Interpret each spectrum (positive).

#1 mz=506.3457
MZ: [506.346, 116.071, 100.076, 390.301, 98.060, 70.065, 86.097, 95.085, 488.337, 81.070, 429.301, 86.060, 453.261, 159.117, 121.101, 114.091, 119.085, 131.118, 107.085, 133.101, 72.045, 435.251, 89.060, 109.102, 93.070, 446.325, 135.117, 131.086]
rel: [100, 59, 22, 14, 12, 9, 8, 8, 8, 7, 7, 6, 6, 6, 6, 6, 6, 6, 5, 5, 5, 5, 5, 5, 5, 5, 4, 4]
Ion formula probably C29H48NO6+. Class: Steroids and steroid derivatives. Estimated probability 0.87. tR 4.6 min.
Fragment ions: 506.346: precursor; 488.337: C29H46NO5+; 446.325: C27H44NO4+; 429.301: C27H41O4+; 390.301: C24H40NO3+; 159.117: C12H15+; 135.117: C10H15+; 131.086: C10H11+; 121.101: C9H13+; 119.085: C9H11+; 116.071: C5H10NO2+; 114.091: C6H12NO+; 109.102: C8H13+; 107.085: C8H11+; 100.076: C5H10NO+; 98.060: C5H8NO+; 95.085: C7H11+; 93.070: C7H9+; 86.097: C5H12N+; 86.060: C4H8NO+; 81.070: C6H9+; 72.045: C3H6NO+; 70.065: C4H8N+

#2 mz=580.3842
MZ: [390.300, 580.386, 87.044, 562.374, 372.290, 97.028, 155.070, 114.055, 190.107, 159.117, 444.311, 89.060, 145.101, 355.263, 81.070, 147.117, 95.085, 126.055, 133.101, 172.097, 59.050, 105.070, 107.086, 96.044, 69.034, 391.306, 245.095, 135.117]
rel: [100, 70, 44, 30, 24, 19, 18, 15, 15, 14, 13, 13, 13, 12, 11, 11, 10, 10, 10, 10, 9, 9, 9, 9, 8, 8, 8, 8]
Ion formula probably C32H54NO8+. Estimated probability 0.80. tR 4.6 min.
Fragment ions: 580.386: precursor; 562.374: C32H52NO7+; 444.311: C27H42NO4+; 390.300: C24H40NO3+; 372.290: C24H38NO2+; 355.263: C24H35O2+; 245.095: C18H13O+; 190.107: C8H16NO4+; 172.097: C8H14NO3+; 159.117: C12H15+; 155.070: C8H11O3+; 147.117: C11H15+; 145.101: C11H13+; 135.117: C10H15+; 126.055: C6H8NO2+; 114.055: C5H8NO2+; 107.086: C8H11+; 105.070: C8H9+; 97.028: C5H5O2+; 96.044: C5H6NO+; 95.085: C7H11+; 87.044: C4H7O2+; 81.070: C6H9+; 69.034: C4H5O+; 59.050: C3H7O+

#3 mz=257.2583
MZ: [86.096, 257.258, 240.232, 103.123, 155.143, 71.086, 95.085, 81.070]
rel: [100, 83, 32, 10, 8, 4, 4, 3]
[M+H]+ of C15H32N2O; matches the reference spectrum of CCCCCCCCCC(=O)NCCCCCN. tR 4.7 min.
Fragment ions: 257.258: precursor; 240.232: C15H30NO+; 155.143: C10H19O+ (*C(=O)CCCCCCCCC); 103.123: C5H15N2+ (*NCCCCCN); 95.085: C7H11+; 86.096: C5H12N+ (*CCCCCN); 81.070: C6H9+; 71.086: C5H11+ (*CCCCC)

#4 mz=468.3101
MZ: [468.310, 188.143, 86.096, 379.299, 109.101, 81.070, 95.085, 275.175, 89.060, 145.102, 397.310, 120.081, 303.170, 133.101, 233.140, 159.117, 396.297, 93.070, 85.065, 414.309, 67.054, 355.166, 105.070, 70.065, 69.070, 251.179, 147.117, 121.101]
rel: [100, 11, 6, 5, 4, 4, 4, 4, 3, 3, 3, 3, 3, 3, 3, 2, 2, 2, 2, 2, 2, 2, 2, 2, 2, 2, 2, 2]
Ion formula probably C29H42NO4+. Estimated probability 0.80. tR 4.7 min.
Fragment ions: 468.310: precursor; 397.310: C27H41O2+; 379.299: C27H39O+; 251.179: C19H23+; 233.140: C14H19NO2+•; 188.143: C13H18N+; 159.117: C12H15+; 147.117: C11H15+; 145.102: C11H13+; 121.101: C9H13+; 120.081: C8H10N+; 109.101: C8H13+; 105.070: C8H9+; 95.085: C7H11+; 93.070: C7H9+; 86.096: C5H12N+; 85.065: C5H9O+; 81.070: C6H9+; 70.065: C4H8N+; 69.070: C5H9+; 67.054: C5H7+

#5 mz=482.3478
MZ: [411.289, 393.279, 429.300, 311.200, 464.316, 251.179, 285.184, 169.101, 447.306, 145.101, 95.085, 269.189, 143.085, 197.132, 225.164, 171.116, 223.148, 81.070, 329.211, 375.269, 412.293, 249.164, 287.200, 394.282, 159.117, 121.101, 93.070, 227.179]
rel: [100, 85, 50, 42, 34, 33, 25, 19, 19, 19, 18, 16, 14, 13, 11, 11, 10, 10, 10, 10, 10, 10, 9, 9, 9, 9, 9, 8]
C27H48NO6+; most likely C27H44O6 as [M+NH4]+. No structure assigned. Class: Steroids and steroid derivatives. Estimated probability 0.96. tR 4.7 min.
Fragment ions: 429.300: C27H41O4+; 411.289: C27H39O3+; 393.279: C27H37O2+; 251.179: C19H23+; 249.164: C19H21+; 227.179: C17H23+; 225.164: C17H21+; 223.148: C17H19+; 197.132: C15H17+; 171.116: C13H15+; 169.101: C13H13+; 159.117: C12H15+; 145.101: C11H13+; 143.085: C11H11+; 121.101: C9H13+; 95.085: C7H11+; 93.070: C7H9+; 81.070: C6H9+

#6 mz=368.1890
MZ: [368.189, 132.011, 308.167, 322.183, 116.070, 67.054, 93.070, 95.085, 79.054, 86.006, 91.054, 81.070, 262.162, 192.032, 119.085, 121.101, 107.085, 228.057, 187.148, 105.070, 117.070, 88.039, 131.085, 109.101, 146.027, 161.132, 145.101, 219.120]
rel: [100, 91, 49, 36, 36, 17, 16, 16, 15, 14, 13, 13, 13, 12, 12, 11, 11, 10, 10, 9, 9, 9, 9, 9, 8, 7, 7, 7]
C19H30NO4S+; most likely C19H29NO4S as [M+H]+. No structure assigned. Estimated probability 0.91. tR 4.7 min.
Fragment ions: 368.189: precursor; 322.183: C18H28NO2S+; 308.167: C17H26NO2S+; 262.162: C16H24NS+; 219.120: C14H19S+; 192.032: C6H10NO4S+; 187.148: C14H19+; 161.132: C12H17+; 146.027: C5H8NO2S+; 145.101: C11H13+; 132.011: C4H6NO2S+; 131.085: C10H11+; 121.101: C9H13+; 119.085: C9H11+; 117.070: C9H9+; 116.070: C5H10NO2+; 109.101: C8H13+; 107.085: C8H11+; 105.070: C8H9+; 95.085: C7H11+; 93.070: C7H9+; 91.054: C7H7+; 88.039: C3H6NO2+; 86.006: C3H4NS+; 81.070: C6H9+; 79.054: C6H7+; 67.054: C5H7+

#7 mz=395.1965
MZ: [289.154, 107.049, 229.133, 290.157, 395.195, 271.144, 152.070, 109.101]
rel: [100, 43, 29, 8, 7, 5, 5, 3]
C23H27N2O4+; most likely C23H26N2O4 as [M+H]+. No structure assigned. Estimated probability 0.97. tR 4.7 min.
Fragment ions: 395.195: precursor; 289.154: C16H21N2O3+; 271.144: C16H19N2O2+; 229.133: C14H17N2O+; 152.070: C8H10NO2+; 107.049: C7H7O+

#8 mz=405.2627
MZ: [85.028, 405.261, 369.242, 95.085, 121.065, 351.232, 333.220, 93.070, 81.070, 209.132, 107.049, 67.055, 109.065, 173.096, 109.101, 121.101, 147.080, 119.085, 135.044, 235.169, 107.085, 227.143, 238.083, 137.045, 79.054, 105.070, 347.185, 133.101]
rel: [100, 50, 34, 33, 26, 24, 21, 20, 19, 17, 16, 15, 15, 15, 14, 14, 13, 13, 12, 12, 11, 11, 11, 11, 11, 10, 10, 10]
C24H37O5+; most likely C24H36O5 as [M+H]+. No structure assigned. Class: Steroids and steroid derivatives. Estimated probability 0.96. tR 4.7 min.
Fragment ions: 405.261: precursor; 369.242: C24H33O3+; 351.232: C24H31O2+; 347.185: C20H27O5+; 333.220: C24H29O+; 238.083: C12H14O5+•; 235.169: C15H23O2+; 227.143: C16H19O+; 209.132: C16H17+; 173.096: C12H13O+; 147.080: C10H11O+; 135.044: C8H7O2+; 121.101: C9H13+; 121.065: C8H9O+; 119.085: C9H11+; 109.101: C8H13+; 109.065: C7H9O+; 107.085: C8H11+; 107.049: C7H7O+; 105.070: C8H9+; 95.085: C7H11+; 93.070: C7H9+; 85.028: C4H5O2+; 81.070: C6H9+; 79.054: C6H7+; 67.055: C5H7+

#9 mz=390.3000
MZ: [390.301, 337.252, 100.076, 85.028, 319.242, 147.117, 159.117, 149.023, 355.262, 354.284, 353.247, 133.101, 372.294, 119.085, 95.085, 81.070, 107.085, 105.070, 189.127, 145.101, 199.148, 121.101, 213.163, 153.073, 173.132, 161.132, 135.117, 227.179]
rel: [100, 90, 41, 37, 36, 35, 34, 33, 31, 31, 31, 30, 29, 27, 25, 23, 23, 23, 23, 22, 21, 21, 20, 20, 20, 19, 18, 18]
C24H40NO3+; most likely C24H39NO3 as [M+H]+. No structure assigned. Class: Steroids and steroid derivatives. Estimated probability 0.80. tR 4.7 min.
Possible structures for C24H39NO3 [M+H]+ (probability): CC(CCC(N)=O)C1CCC2C3CCC4CC(=O)CCC4(C)C3CC(O)C12C (in silico): 0.10; something else: 0.90
Fragment ions: 390.301: precursor; 355.262: C24H35O2+; 337.252: C24H33O+; 319.242: C24H31+; 227.179: C17H23+; 213.163: C16H21+; 199.148: C15H19+; 189.127: C13H17O+; 173.132: C13H17+; 161.132: C12H17+; 159.117: C12H15+; 149.023: C8H5O3+; 147.117: C11H15+; 145.101: C11H13+; 135.117: C10H15+; 121.101: C9H13+; 119.085: C9H11+; 107.085: C8H11+; 105.070: C8H9+; 100.076: C5H10NO+; 95.085: C7H11+; 85.028: C4H5O2+; 81.070: C6H9+

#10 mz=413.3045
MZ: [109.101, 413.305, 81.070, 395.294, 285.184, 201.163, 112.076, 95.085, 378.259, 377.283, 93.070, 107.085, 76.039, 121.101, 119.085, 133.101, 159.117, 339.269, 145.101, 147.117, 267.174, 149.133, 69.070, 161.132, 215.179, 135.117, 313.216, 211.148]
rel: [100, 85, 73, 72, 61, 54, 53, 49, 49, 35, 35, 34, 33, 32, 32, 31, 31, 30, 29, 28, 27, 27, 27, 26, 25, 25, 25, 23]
The ion is C27H41O3+. Estimated probability 1.00. tR 4.7 min.
Fragment ions: 413.305: precursor; 395.294: C27H39O2+; 377.283: C27H37O+; 339.269: C24H35O+; 313.216: C21H29O2+; 285.184: C19H25O2+; 267.174: C19H23O+; 215.179: C16H23+; 211.148: C16H19+; 201.163: C15H21+; 161.132: C12H17+; 159.117: C12H15+; 149.133: C11H17+; 147.117: C11H15+; 145.101: C11H13+; 135.117: C10H15+; 121.101: C9H13+; 119.085: C9H11+; 109.101: C8H13+; 107.085: C8H11+; 95.085: C7H11+; 93.070: C7H9+; 81.070: C6H9+; 69.070: C5H9+

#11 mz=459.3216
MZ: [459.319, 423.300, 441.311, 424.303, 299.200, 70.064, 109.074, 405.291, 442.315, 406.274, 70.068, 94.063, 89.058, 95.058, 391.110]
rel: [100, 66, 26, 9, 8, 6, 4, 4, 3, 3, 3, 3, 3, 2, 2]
The ion is C27H43N2O4+. Estimated probability 0.97. tR 4.7 min.
Fragment ions: 459.319: precursor; 441.311: C27H41N2O3+; 423.300: C27H39N2O2+; 405.291: C27H37N2O+; 299.200: C20H27O2+

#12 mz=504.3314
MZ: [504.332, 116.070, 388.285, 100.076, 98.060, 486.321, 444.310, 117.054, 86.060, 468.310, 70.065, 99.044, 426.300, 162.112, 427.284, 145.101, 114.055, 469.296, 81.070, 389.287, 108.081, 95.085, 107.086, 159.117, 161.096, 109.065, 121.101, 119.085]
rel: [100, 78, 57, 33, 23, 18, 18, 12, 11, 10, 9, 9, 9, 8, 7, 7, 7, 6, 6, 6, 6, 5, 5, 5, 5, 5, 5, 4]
The ion is C29H46NO6+. Estimated probability 0.95. tR 4.7 min.
Fragment ions: 504.332: precursor; 486.321: C29H44NO5+; 469.296: C29H41O5+; 468.310: C29H42NO4+; 444.310: C27H42NO4+; 427.284: C27H39O4+; 426.300: C27H40NO3+; 388.285: C24H38NO3+; 162.112: C7H16NO3+; 161.096: C11H13O+; 159.117: C12H15+; 145.101: C11H13+; 121.101: C9H13+; 119.085: C9H11+; 117.054: C5H9O3+; 116.070: C5H10NO2+; 114.055: C5H8NO2+; 109.065: C7H9O+; 108.081: C7H10N+; 107.086: C8H11+; 100.076: C5H10NO+; 99.044: C5H7O2+; 98.060: C5H8NO+; 95.085: C7H11+; 86.060: C4H8NO+; 81.070: C6H9+; 70.065: C4H8N+

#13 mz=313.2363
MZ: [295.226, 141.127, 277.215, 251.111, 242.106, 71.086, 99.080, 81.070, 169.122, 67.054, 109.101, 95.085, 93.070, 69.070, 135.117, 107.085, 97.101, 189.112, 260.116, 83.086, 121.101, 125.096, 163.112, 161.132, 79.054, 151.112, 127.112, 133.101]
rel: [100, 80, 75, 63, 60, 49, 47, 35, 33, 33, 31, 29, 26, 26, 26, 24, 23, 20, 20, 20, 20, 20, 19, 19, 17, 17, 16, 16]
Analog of FA 18:2;O; mass difference +15.9949, +O. So [M+H]+ of C18H32O4. The scaffold is a hypothesis. tR 4.7 min.
Fragment ions: 295.226: C18H31O3+; 277.215: C18H29O2+; 169.122: C10H17O2+; 163.112: C11H15O+; 161.132: C12H17+; 151.112: C10H15O+; 135.117: C10H15+; 127.112: C8H15O+; 125.096: C8H13O+; 121.101: C9H13+; 109.101: C8H13+; 107.085: C8H11+; 99.080: C6H11O+; 97.101: C7H13+; 95.085: C7H11+; 93.070: C7H9+; 83.086: C6H11+; 81.070: C6H9+; 79.054: C6H7+; 71.086: C5H11+; 69.070: C5H9+; 67.054: C5H7+

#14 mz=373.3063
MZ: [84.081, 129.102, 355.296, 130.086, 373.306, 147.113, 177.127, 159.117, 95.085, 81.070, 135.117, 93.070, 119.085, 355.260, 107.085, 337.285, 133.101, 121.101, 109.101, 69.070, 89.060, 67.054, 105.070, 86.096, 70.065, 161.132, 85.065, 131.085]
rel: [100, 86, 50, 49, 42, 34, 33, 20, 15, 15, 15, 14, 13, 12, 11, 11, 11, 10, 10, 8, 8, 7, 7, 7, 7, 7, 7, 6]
C20H41N2O4+; most likely C20H40N2O4 as [M+H]+. No structure assigned. Class: Carboxylic acids and derivatives. Estimated probability 0.94. tR 4.8 min.
Possible structures for C20H40N2O4 [M+H]+ (probability): 3-hydroxytetradecanoyl lysine, CCCCCCCCCCCC(O)CC(=O)NC(CCCCN)C(=O)O (in silico): 0.12; something else: 0.88
Fragment ions: 373.306: precursor; 355.296: C20H39N2O3+; 337.285: C20H37N2O2+; 177.127: C12H17O+; 161.132: C12H17+; 159.117: C12H15+; 147.113: C6H15N2O2+; 135.117: C10H15+; 131.085: C10H11+; 130.086: C6H12NO2+; 129.102: C6H13N2O+; 121.101: C9H13+; 119.085: C9H11+; 109.101: C8H13+; 107.085: C8H11+; 105.070: C8H9+; 95.085: C7H11+; 93.070: C7H9+; 86.096: C5H12N+; 85.065: C5H9O+; 84.081: C5H10N+; 81.070: C6H9+; 70.065: C4H8N+; 69.070: C5H9+; 67.054: C5H7+

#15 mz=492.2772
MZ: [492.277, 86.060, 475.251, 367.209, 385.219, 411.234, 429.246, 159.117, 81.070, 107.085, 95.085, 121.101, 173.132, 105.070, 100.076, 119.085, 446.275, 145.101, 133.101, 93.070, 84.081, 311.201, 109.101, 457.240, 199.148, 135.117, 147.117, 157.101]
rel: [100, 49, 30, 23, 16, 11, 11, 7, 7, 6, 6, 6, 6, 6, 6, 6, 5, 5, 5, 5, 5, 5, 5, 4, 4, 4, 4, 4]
Ion formula probably C27H42NO5S+. Estimated probability 0.85. tR 4.8 min.
Fragment ions: 492.277: precursor; 475.251: C27H39O5S+; 457.240: C27H37O4S+; 429.246: C26H37O3S+; 411.234: C26H35O2S+; 385.219: C24H33O2S+; 367.209: C24H31OS+; 311.201: C21H27O2+; 199.148: C15H19+; 173.132: C13H17+; 159.117: C12H15+; 157.101: C12H13+; 147.117: C11H15+; 145.101: C11H13+; 135.117: C10H15+; 121.101: C9H13+; 119.085: C9H11+; 109.101: C8H13+; 107.085: C8H11+; 105.070: C8H9+; 100.076: C5H10NO+; 95.085: C7H11+; 93.070: C7H9+; 86.060: C4H8NO+; 84.081: C5H10N+; 81.070: C6H9+

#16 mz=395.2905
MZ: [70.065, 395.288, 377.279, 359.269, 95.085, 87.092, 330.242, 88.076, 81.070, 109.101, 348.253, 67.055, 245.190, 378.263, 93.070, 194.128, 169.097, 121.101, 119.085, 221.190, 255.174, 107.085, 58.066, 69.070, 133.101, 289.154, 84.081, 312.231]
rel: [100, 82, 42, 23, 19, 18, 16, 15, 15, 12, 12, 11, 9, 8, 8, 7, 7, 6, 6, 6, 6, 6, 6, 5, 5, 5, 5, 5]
The ion is C22H39N2O4+. Estimated probability 0.99. tR 4.8 min.
Fragment ions: 395.288: precursor; 378.263: C22H36NO4+; 377.279: C22H37N2O3+; 359.269: C22H35N2O2+; 348.253: C21H34NO3+; 330.242: C21H32NO2+; 312.231: C21H30NO+; 245.190: C17H25O+; 221.190: C15H25O+; 169.097: C8H13N2O2+; 121.101: C9H13+; 119.085: C9H11+; 109.101: C8H13+; 107.085: C8H11+; 95.085: C7H11+; 93.070: C7H9+; 88.076: C4H10NO+; 87.092: C4H11N2+; 84.081: C5H10N+; 81.070: C6H9+; 70.065: C4H8N+; 69.070: C5H9+; 67.055: C5H7+; 58.066: C3H8N+

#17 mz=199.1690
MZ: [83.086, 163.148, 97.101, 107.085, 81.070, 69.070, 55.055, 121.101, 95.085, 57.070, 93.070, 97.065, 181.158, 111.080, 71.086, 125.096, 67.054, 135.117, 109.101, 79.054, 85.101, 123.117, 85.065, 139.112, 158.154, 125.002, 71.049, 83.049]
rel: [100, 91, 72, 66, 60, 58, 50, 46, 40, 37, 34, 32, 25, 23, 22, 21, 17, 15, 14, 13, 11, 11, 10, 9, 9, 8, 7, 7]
The ion is C12H23O2+. Estimated probability 1.00. tR 4.8 min.
Possible structures (probability): 5-Dodecanolide, CCCCCCCC1CCCC(=O)O1 as [M+H]+: 0.09; 3-hydroxylauric acid, CCCCCCCCCC(O)CC(=O)O as [M+H-H2O]+: 0.06; 12-Hydroxy lauric acid, O=C(O)CCCCCCCCCCCO as [M+H-H2O]+: 0.04; something else: 0.81
Fragment ions: 181.158: C12H21O+; 163.148: C12H19+; 139.112: C9H15O+; 135.117: C10H15+; 125.096: C8H13O+; 123.117: C9H15+; 121.101: C9H13+; 111.080: C7H11O+; 109.101: C8H13+; 107.085: C8H11+; 97.101: C7H13+; 97.065: C6H9O+; 95.085: C7H11+; 93.070: C7H9+; 85.101: C6H13+; 85.065: C5H9O+; 83.086: C6H11+; 83.049: C5H7O+; 81.070: C6H9+; 79.054: C6H7+; 71.086: C5H11+; 71.049: C4H7O+; 69.070: C5H9+; 67.054: C5H7+; 57.070: C4H9+; 55.055: C4H7+

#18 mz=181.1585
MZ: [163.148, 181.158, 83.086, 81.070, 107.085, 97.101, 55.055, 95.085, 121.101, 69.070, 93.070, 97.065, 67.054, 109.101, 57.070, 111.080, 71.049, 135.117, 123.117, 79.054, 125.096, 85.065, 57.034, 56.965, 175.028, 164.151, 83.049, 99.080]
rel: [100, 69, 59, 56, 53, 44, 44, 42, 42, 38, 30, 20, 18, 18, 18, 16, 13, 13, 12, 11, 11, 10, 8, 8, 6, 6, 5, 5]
The ion is C12H21O+. Estimated probability 1.00. tR 4.8 min.
Fragment ions: 181.158: precursor; 163.148: C12H19+; 135.117: C10H15+; 125.096: C8H13O+; 123.117: C9H15+; 121.101: C9H13+; 111.080: C7H11O+; 109.101: C8H13+; 107.085: C8H11+; 99.080: C6H11O+; 97.101: C7H13+; 97.065: C6H9O+; 95.085: C7H11+; 93.070: C7H9+; 85.065: C5H9O+; 83.086: C6H11+; 83.049: C5H7O+; 81.070: C6H9+; 79.054: C6H7+; 71.049: C4H7O+; 69.070: C5H9+; 67.054: C5H7+; 57.070: C4H9+; 57.034: C3H5O+; 55.055: C4H7+

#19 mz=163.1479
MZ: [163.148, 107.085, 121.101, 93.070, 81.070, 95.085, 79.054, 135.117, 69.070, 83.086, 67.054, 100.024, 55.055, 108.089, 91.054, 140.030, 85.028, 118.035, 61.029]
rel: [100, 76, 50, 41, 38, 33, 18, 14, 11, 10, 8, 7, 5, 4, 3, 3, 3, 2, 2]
The ion is C12H19+. Estimated probability 1.00. tR 4.8 min.
Fragment ions: 163.148: precursor; 135.117: C10H15+; 121.101: C9H13+; 107.085: C8H11+; 95.085: C7H11+; 93.070: C7H9+; 83.086: C6H11+; 81.070: C6H9+; 79.054: C6H7+; 69.070: C5H9+; 67.054: C5H7+; 55.055: C4H7+

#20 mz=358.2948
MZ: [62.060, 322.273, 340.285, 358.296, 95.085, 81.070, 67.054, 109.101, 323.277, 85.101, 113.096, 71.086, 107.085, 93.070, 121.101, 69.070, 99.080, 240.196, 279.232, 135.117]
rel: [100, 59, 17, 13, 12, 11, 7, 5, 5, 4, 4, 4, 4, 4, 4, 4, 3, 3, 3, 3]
The ion is C20H40NO4+. Estimated probability 0.99. tR 4.8 min.
Fragment ions: 358.296: precursor; 340.285: C20H38NO3+; 322.273: C20H36NO2+; 113.096: C7H13O+; 109.101: C8H13+; 107.085: C8H11+; 95.085: C7H11+; 85.101: C6H13+; 81.070: C6H9+; 71.086: C5H11+; 67.054: C5H7+; 62.060: C2H8NO+

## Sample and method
Sample origin: Homo sapiens
Acquired on: Q Exactive
Study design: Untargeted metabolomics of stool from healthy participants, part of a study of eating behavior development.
Sample: extract: ethanol-water (9:1); method: C18 RP-UHPLC, Q Exactive, positive mode; material: stool; clinical group: healthy
Project: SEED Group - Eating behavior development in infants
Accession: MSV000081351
